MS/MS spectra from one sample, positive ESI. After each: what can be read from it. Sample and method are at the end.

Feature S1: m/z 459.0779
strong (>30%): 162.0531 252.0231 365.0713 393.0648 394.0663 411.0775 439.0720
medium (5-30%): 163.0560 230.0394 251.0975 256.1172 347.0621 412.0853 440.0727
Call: No confident match or formula. Retention 1.6 min.

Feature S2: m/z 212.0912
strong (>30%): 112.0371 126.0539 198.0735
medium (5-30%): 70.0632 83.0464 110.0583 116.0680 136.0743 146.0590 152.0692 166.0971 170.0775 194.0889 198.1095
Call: The ion is C10H14NO4+. Estimated probability 0.91. Retention 0.4 min.

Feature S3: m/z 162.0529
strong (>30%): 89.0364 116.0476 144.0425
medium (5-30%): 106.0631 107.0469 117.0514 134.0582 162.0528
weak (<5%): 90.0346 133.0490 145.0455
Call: C9H8NO2+; most likely C9H7NO2 as [M+H]+. No structure assigned. Class: Quinolines and derivatives. Estimated probability 1.00. Retention 1.5 min.
Possible structures for C9H7NO2 [M+H]+ (probability): 2,8-Quinolinediol, O=c1ccc2cccc(O)c2[nH]1 (14%) | quinoline-2,6-diol, Oc1ccc2nc(O)ccc2c1 (4%) | Quinoline-4,8-diol, Oc1ccnc2c(O)cccc12 (4%) | not listed (78%)

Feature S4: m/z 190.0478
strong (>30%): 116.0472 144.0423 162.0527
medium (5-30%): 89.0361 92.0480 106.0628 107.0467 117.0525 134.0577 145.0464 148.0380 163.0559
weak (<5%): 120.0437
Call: Level 3: related to the [M+H]+ ion of 3-Cyano-7-hydroxycoumarin, N#Cc1cc2ccc(O)cc2oc1=O, with +H2 (+2.0157 Da). Ion C10H8NO3+, neutral C10H7NO3. Reads as two more hydrogens (a reduced form). The link is tentative. Retention 1.5 min.

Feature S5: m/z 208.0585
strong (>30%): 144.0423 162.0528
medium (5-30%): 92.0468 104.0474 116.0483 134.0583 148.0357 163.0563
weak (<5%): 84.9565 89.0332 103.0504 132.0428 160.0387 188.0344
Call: C10H10NO4+; most likely C10H9NO4 as [M+H]+. No structure assigned. Class: Indoles and derivatives. Estimated probability 0.99. Retention 1.7 min.
Possible structures for C10H9NO4 [M+H]+ (probability): 2-(7-hydroxy-2-oxo-1,3-dihydroindol-3-yl)acetic acid, O=C(O)CC1C(=O)Nc2c(O)cccc21 (14%) | 2-(6-hydroxy-2-oxo-1,3-dihydroindol-3-yl)acetic acid, O=C(O)CC1C(=O)Nc2cc(O)ccc21 (5%) | 2-(5-hydroxy-2-oxo-1,3-dihydroindol-3-yl)acetic acid, O=C(O)CC1C(=O)Nc2ccc(O)cc21 (in silico) (3%) | not listed (78%)

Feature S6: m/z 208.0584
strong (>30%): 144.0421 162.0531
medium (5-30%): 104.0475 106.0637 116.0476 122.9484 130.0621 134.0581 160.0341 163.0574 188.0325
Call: C10H10NO4+; most likely C10H9NO4 as [M+H]+. No structure assigned. Class: Indoles and derivatives. Estimated probability 0.97. Retention 1.7 min.
Possible structures for C10H9NO4 [M+H]+ (probability): 2-(7-hydroxy-2-oxo-1,3-dihydroindol-3-yl)acetic acid, O=C(O)CC1C(=O)Nc2c(O)cccc21 (14%) | 2-(6-hydroxy-2-oxo-1,3-dihydroindol-3-yl)acetic acid, O=C(O)CC1C(=O)Nc2cc(O)ccc21 (5%) | 2-(5-hydroxy-2-oxo-1,3-dihydroindol-3-yl)acetic acid, O=C(O)CC1C(=O)Nc2ccc(O)cc21 (in silico) (3%) | not listed (78%)

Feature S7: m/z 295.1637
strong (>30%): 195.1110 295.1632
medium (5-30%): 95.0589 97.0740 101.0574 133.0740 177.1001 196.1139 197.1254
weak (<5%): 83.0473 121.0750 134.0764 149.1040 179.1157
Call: The ion is C15H23N2O4+. Estimated probability 0.99. Retention 2.2 min.

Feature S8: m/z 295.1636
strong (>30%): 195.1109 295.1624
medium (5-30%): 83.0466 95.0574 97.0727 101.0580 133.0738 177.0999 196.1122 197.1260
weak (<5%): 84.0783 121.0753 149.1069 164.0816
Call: The ion is C15H23N2O4+. Estimated probability 0.99. Retention 2.2 min.

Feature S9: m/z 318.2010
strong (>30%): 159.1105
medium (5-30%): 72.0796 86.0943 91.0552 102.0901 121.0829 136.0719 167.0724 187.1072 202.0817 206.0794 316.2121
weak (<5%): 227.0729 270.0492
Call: C14H28N3O5+; most likely C14H27N3O5 as [M+H]+. No structure assigned. Estimated probability 0.94. Retention 2.2 min.

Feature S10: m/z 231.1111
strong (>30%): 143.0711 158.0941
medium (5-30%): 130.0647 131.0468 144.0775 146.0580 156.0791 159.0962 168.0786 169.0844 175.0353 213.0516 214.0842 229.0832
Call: Level 3: C13H14N2O2 | [M+H]+ | Tetrahydroharman-3-carboxylic acid or isomer | CC1NC(C(=O)O)Cc2c1[nH]c1ccccc21. Class: Alkaloids and derivatives > Harmala alkaloids. Retention 1.8 min.

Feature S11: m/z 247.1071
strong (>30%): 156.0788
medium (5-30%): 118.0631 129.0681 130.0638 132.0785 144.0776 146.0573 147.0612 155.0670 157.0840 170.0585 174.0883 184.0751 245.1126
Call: C13H15N2O3+; most likely C13H14N2O3 as [M+H]+. No structure assigned. Estimated probability 0.97. Retention 1.3 min.
Possible structures for C13H14N2O3 [M+H]+ (probability): O=C(O)C1Cc2c([nH]c3ccccc23)C(CO)N1 (38%) | 3-(2-acetyl-1H-indol-3-yl)-2-aminopropanoic acid, CC(=O)c1[nH]c2ccccc2c1CC(N)C(=O)O (4%) | 3-(3-acetylindol-3-yl)-2-aminopropanoic acid, CC(=O)C1(CC(N)C(=O)O)C=Nc2ccccc21 (3%) | not listed (55%)

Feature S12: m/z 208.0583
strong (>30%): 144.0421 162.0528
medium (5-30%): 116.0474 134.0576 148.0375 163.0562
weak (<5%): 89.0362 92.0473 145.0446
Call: C10H10NO4+; most likely C10H9NO4 as [M+H]+. No structure assigned. Class: Indoles and derivatives. Estimated probability 1.00. Retention 1.5 min.
Possible structures for C10H9NO4 [M+H]+ (probability): 2-(7-hydroxy-2-oxo-1,3-dihydroindol-3-yl)acetic acid, O=C(O)CC1C(=O)Nc2c(O)cccc21 (14%) | 2-(6-hydroxy-2-oxo-1,3-dihydroindol-3-yl)acetic acid, O=C(O)CC1C(=O)Nc2cc(O)ccc21 (5%) | 2-(5-hydroxy-2-oxo-1,3-dihydroindol-3-yl)acetic acid, O=C(O)CC1C(=O)Nc2ccc(O)cc21 (in silico) (3%) | not listed (78%)

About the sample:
Source: Mus musculus
MS platform: maXis
Study design: Fecal metabolomics of mice in a study of how CRTAM modulation affects the balance between gut microbiota and the mucosal immune system, at baseline and during enteric Salmonella infection. Fecal samples were collected from individual mice at several days around infection, alongside extraction blanks.
Time: day 10
Material: feces
Health: healthy
Sex: female
Treatment: Salmonella infection
Extract: 50% methanol
Method: C18 reverse phase, positive ESI, Bruker maXis Impact
Study: SEED - Mouse Fecal Samples
